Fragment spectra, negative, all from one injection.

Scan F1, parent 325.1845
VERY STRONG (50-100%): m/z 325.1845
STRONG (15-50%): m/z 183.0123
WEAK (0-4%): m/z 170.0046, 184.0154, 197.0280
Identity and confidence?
Ion C18H29O3S-, likely [M-H]- of C18H30O3S; structure open. Class: Benzene and substituted derivatives.
Ranked candidates for C18H30O3S [M-H]-: 4-dodecan-3-ylbenzenesulfonic acid, CCCCCCCCCC(CC)c1ccc(S(=O)(=O)O)cc1 (0.17) | 4-dodecan-6-ylbenzenesulfonic acid, CCCCCCC(CCCCC)c1ccc(S(=O)(=O)O)cc1 (0.12) | 4-dodecan-2-ylbenzenesulfonic acid, CCCCCCCCCCC(C)c1ccc(S(=O)(=O)O)cc1 (0.06) | Dodecylbenzenesulfonic acid, CCCCCCCCCCCCc1ccc(S(=O)(=O)O)cc1 (0.05) | not listed (0.60)
Annotated peaks: 325.1845 precursor | 183.0123 C8H7O3S-

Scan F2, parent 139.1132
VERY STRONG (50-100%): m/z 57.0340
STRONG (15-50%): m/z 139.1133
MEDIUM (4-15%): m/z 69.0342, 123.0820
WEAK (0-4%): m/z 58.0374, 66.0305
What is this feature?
Ion C9H15O-, likely [M-H]- of C9H16O; structure open.
Annotated peaks: 139.1133 precursor | 123.0820 C8H11O- (loss of CH4) | 69.0342 C4H5O- (loss of C5H10) | 57.0340 C3H5O- (loss of C6H10)

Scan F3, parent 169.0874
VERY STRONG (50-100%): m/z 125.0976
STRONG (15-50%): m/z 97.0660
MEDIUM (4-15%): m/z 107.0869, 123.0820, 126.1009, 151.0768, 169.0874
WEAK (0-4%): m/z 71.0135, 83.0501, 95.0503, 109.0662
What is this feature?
The ion is C9H13O3-. This ion alone may not settle the call.
Annotated peaks: 169.0874 precursor | 151.0768 C9H11O2- (loss of H2O) | 125.0976 C8H13O- (loss of CO2) | 123.0820 C8H11O- (loss of CH2O2) | 107.0869 C8H11- (loss of CH2O3) | 97.0660 C6H9O- (loss of C3H4O2)

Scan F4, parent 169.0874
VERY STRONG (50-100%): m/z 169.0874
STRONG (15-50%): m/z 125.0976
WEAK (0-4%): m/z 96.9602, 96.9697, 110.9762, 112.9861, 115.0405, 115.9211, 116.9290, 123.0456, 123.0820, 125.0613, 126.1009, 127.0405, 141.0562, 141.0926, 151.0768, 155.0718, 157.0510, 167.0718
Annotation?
The ion is C9H13O3-.
Annotated peaks: 169.0874 precursor | 151.0768 C9H11O2- (loss of H2O) | 141.0562 C7H9O3- (loss of C2H4) | 125.0976 C8H13O- (loss of CO2) | 115.0405 C5H7O3- (loss of C4H6)

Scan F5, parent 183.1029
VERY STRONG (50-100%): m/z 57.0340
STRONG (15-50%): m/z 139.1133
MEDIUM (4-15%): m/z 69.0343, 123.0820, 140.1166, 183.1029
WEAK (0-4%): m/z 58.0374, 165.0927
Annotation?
Ion C10H15O3-, likely [M-H]- of C10H16O3; structure open.
Annotated peaks: 183.1029 precursor | 139.1133 C9H15O- (loss of CO2) | 123.0820 C8H11O- (loss of C2H4O2) | 69.0343 C4H5O- | 57.0340 C3H5O-

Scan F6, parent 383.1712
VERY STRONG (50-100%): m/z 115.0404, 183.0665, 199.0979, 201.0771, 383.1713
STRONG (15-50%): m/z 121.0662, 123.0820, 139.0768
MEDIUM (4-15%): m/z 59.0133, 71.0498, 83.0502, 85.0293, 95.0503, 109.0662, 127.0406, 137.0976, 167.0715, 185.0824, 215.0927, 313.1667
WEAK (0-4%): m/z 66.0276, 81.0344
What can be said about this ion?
The ion is C19H27O8-.
Annotated peaks: 383.1713 precursor | 313.1667 C16H25O6- (loss of C3H2O2) | 215.0927 C10H15O5- | 201.0771 C9H13O5- | 199.0979 C10H15O4- | 185.0824 C9H13O4- | 183.0665 C9H11O4- | 167.0715 C9H11O3- | 139.0768 C8H11O2- | 137.0976 C9H13O- | 127.0406 C6H7O3- | 123.0820 C8H11O- | 121.0662 C8H9O- | 115.0404 C5H7O3- | 109.0662 C7H9O- | 95.0503 C6H7O- | 85.0293 C4H5O2- | 83.0502 C5H7O- | 71.0498 C4H7O- | 59.0133 C2H3O2-

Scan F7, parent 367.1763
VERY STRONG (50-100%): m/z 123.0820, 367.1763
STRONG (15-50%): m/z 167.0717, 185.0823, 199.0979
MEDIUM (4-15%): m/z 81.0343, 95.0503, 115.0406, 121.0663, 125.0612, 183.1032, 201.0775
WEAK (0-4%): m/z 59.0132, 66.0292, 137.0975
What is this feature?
The ion is C19H27O7-.
Annotated peaks: 367.1763 precursor | 201.0775 C9H13O5- | 199.0979 C10H15O4- | 185.0823 C9H13O4- | 183.1032 C10H15O3- | 167.0717 C9H11O3- | 123.0820 C8H11O- | 121.0663 C8H9O- | 115.0406 C5H7O3- | 95.0503 C6H7O- | 81.0343 C5H5O-

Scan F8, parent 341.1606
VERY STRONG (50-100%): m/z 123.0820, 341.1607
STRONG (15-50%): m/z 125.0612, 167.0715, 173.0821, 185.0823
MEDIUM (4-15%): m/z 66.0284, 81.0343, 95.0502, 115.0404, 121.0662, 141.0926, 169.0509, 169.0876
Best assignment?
The ion is C17H25O7-.
Annotated peaks: 341.1607 precursor | 185.0823 C9H13O4- | 173.0821 C8H13O4- | 169.0876 C9H13O3- | 169.0509 C8H9O4- | 167.0715 C9H11O3- | 141.0926 C8H13O2- | 123.0820 C8H11O- | 121.0662 C8H9O- | 115.0404 C5H7O3- | 95.0502 C6H7O- | 81.0343 C5H5O-

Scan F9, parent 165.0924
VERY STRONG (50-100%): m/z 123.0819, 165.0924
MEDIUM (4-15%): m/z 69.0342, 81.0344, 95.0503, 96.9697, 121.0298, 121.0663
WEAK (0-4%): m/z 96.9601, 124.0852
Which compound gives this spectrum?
Ion C10H13O2-, likely [M-H]- of C10H14O2; structure open.
Ranked candidates for C10H14O2 [M-H]-: 1-[(4R)-2-hydroxy-4-prop-1-en-2-ylcyclopenten-1-yl]ethanone, C=C(C)C1CC(O)=C(C(C)=O)C1 (0.17) | 1-[2-(1-hydroxyethenyl)cyclohexen-1-yl]ethanone, C=C(O)C1=C(C(C)=O)CCCC1 (0.06) | 3-Hydroxy-5-isopropenyl-2-methyl-2-cyclohexen-1-one, C=C(C)C1CC(=O)C(C)=C(O)C1 (0.05) | 1-(6-ethenyl-2-hydroxycyclohexen-1-yl)ethanone, C=CC1CCCC(O)=C1C(C)=O (0.05) | not listed (0.67)
Annotated peaks: 165.0924 precursor | 123.0819 C8H11O- (loss of C2H2O) | 121.0663 C8H9O- (loss of C2H4O) | 121.0298 C7H5O2- (loss of C3H8) | 95.0503 C6H7O- (loss of C4H6O) | 81.0344 C5H5O- (loss of C5H8O) | 69.0342 C4H5O- (loss of C6H8O)

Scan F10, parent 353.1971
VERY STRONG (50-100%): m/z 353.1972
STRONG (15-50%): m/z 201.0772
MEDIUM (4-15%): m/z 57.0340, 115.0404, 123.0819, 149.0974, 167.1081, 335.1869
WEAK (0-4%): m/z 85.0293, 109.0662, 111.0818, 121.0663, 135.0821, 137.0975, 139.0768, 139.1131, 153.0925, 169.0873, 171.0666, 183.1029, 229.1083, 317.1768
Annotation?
Ion C19H29O6-, likely [M-H]- of C19H30O6; structure open.
Annotated peaks: 353.1972 precursor | 335.1869 C19H27O5- (loss of H2O) | 317.1768 C19H25O4- (loss of 2 H2O) | 229.1083 C11H17O5- | 201.0772 C9H13O5- | 183.1029 C10H15O3- | 171.0666 C8H11O4- | 169.0873 C9H13O3- | 167.1081 C10H15O2- | 153.0925 C9H13O2- | 149.0974 C10H13O- | 139.1131 C9H15O- | 139.0768 C8H11O2- | 137.0975 C9H13O- | 135.0821 C9H11O- | 123.0819 C8H11O- | 121.0663 C8H9O- | 115.0404 C5H7O3- | 111.0818 C7H11O- | 109.0662 C7H9O- | 85.0293 C4H5O2- | 57.0340 C3H5O-
